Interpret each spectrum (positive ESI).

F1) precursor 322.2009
- 79.055: 5 C6H7+
- 81.071: 4 C6H9+
- 86.097: 20 C5H12N+
- 91.055: 14 C7H7+
- 93.070: 8 C7H9+
- 105.070: 8 C8H9+
- 107.086: 6 C8H11+
- 117.070: 18 C9H9+
- 119.086: 56 C9H11+
- 121.065: 4 C8H9O+
- 121.101: 11 C9H13+
- 132.102: 5 C6H14NO2+ (C12H14O2 lost)
- 135.117: 7 C10H15+ (C8H13NO4 lost)
- 145.101: 50 C11H13+ (C7H15NO4 lost)
- 147.117: 7 C11H15+ (C7H13NO4 lost)
- 163.112: 74 C11H15O+ (C7H13NO3 lost)
- 191.107: 100 C12H15O2+ (C6H13NO2 lost)
- 276.197: 9 C17H26NO2+ (CH2O2 lost)
-> C18H27NO4, seen as [M+H]+. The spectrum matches CFA-L-isoleucine, CCC1C=C(C(=O)NC(C(=O)O)C(C)CC)C2CCC(=O)C2C1 (MSI level 2). Could also be CCC1CC2C(=O)CCC2C(C(=O)N=C(C(=O)O)C(C)CC)C1. Class: Carboxylic acids and derivatives. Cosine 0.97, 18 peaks. RT = 42 s

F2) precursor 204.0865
- 83.014: 14 C4H3O2+ (C4H11NO3 lost)
- 84.045: 76 C4H6NO+ (C4H8O4 lost)
- 84.960: 25
- 85.029: 39 C4H5O2+ (C4H9NO3 lost)
- 96.045: 32 C5H6NO+ (C3H8O4 lost)
- 97.029: 23 C5H5O2+ (C3H9NO3 lost)
- 98.061: 20 C5H8NO+ (C3H6O4 lost)
- 99.045: 21 C5H7O2+ (C3H7NO3 lost)
- 109.029: 17 C6H5O2+ (C2H9NO3 lost)
- 114.056: 43 C5H8NO2+ (C3H6O3 lost)
- 126.055: 94 C6H8NO2+ (C2H6O3 lost)
- 127.040: 14 C6H7O3+ (C2H7NO2 lost)
- 134.105: 11
- 137.073: 11
- 138.055: 100 C7H8NO2+ (CH6O3 lost)
- 144.066: 46 C6H10NO3+ (C2H4O2 lost)
- 145.050: 13 C6H9O4+ (C2H5NO lost)
- 162.076: 27 C6H12NO4+ (C2H2O lost)
- 168.066: 20 C8H10NO3+ (2 H2O lost)
- 181.011: 25
- 185.928: 33
- 204.086: 91 C8H14NO5+ (precursor)
-> Composition C8H14NO5+; not identified further. Estimated probability 1.00. RT = 44 s

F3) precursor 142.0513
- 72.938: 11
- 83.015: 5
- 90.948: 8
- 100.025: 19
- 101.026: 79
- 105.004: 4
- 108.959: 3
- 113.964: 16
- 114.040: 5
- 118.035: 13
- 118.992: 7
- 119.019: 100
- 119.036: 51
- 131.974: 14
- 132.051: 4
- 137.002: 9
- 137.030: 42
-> Unassigned. RT = 47 s

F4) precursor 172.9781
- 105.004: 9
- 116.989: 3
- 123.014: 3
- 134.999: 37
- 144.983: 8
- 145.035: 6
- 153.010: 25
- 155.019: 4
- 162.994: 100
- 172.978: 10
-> No confident match or formula. RT = 49 s

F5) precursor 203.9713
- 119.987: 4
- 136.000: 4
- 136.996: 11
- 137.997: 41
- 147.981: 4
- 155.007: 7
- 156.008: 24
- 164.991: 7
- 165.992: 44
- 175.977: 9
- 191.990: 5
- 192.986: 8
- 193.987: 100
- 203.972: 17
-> Not annotated. RT = 56 s

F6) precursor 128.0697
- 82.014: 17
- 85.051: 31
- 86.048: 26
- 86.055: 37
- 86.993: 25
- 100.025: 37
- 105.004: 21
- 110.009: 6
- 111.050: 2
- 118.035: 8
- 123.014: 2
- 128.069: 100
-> Unknown. RT = 71 s

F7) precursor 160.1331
- 70.066: 2
- 83.050: 8 C5H7O+ (C3H11NO lost)
- 100.076: 4 C5H10NO+ (C3H8O lost)
- 101.060: 55 C5H9O2+ (C3H9N lost)
- 116.047: 2
- 124.076: 4
- 128.082: 4
- 137.002: 2
- 142.086: 2
- 142.098: 2
- 160.133: 100 C8H18NO2+ (precursor)
-> Composition C8H18NO2+; not identified further. Estimated probability 1.00. RT = 76 s.
Chance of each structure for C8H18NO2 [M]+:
- (2-hydroxy-4-oxopentyl)-trimethylazanium, CC(=O)CC(O)C[N+](C)(C)C 0.46
- not listed 0.54

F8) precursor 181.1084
- 97.077: 19 C5H9N2+ (C3H4N2O lost)
- 98.072: 5 C4H8N3+ (C4H5NO lost)
- 110.072: 9 C5H8N3+ (C3H5NO lost)
- 121.076: 6 C7H9N2+ (CH4N2O lost)
- 122.072: 3
- 126.090: 8
- 139.098: 100 C6H11N4+ (C2H2O lost)
- 163.098: 10 C8H11N4+ (H2O lost)
- 181.108: 58 C8H13N4O+ (precursor)
-> Composition C8H13N4O+; not identified further. Estimated probability 1.00. RT = 76 s

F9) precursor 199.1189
- 70.066: 4 C4H8N+ (C4H7N3O2 lost)
- 97.076: 8 C5H9N2+ (C3H6N2O2 lost)
- 98.061: 18 C5H8NO+ (C3H7N3O lost)
- 110.072: 5 C5H8N3+ (C3H7NO2 lost)
- 121.076: 3
- 126.090: 4
- 139.098: 66 C6H11N4+ (C2H4O2 lost)
- 163.098: 8 C8H11N4+ (2 H2O lost)
- 181.108: 100 C8H13N4O+ (H2O lost)
-> Composition C8H15N4O2+; not identified further. Estimated probability 1.00. RT = 76 s

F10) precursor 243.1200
- 123.067: 2
- 127.073: 8
- 139.073: 4
- 165.088: 31 C6H9N6+ (C2H6O3 lost)
- 169.084: 3
- 193.083: 24 C7H9N6O+ (CH6O2 lost)
- 197.078: 8 C6H9N6O2+ (C2H6O lost)
- 207.099: 2
- 211.094: 67 C7H11N6O2+ (CH4O lost)
- 225.109: 34 C8H13N6O2+ (H2O lost)
- 243.120: 100 C8H15N6O3+ (precursor)
-> Best formula C8H14N6O3 as [M+H]+; not identified further. RT = 76 s

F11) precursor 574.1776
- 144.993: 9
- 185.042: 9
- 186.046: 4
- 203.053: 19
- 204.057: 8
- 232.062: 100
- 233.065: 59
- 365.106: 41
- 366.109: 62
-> Unknown. RT = 77 s

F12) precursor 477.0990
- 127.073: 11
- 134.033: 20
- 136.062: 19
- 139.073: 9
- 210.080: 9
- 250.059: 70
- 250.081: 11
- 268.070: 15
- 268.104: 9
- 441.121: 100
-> Unknown. RT = 78 s

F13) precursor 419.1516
- 88.076: 5 C4H10NO+
- 123.011: 3
- 210.080: 100 C7H16NO4S+
- 211.082: 12
- 212.074: 74 C10H14NO2S+
-> Composition C14H31N2O8S2+; not identified further. Class: Oxazinanes. Estimated probability 0.97. RT = 78 s

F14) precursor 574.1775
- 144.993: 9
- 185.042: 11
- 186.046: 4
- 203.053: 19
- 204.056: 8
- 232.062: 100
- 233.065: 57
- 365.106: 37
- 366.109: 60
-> No confident match or formula. RT = 78 s

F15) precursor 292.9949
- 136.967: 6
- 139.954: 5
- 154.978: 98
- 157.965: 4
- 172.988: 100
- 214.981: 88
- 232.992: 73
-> No annotation. RT = 81 s

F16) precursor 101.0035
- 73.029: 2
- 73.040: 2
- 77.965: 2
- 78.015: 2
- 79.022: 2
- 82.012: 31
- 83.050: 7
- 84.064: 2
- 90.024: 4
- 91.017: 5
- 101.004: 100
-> Not annotated. RT = 85 s

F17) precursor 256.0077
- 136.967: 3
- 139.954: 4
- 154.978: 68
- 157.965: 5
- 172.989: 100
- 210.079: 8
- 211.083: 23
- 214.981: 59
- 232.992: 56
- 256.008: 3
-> No confident match or formula. RT = 87 s

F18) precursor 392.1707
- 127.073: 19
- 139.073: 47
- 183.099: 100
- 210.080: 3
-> Unassigned. RT = 88 s

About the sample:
Organisms in the study include: Fungi, Bacteria, Eukaryota
Preparation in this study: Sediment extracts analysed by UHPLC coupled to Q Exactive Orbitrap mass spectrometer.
Method: UHPLC Q Exactive Orbitrap
Material: ocean sediment
Title: Ocean Sediments
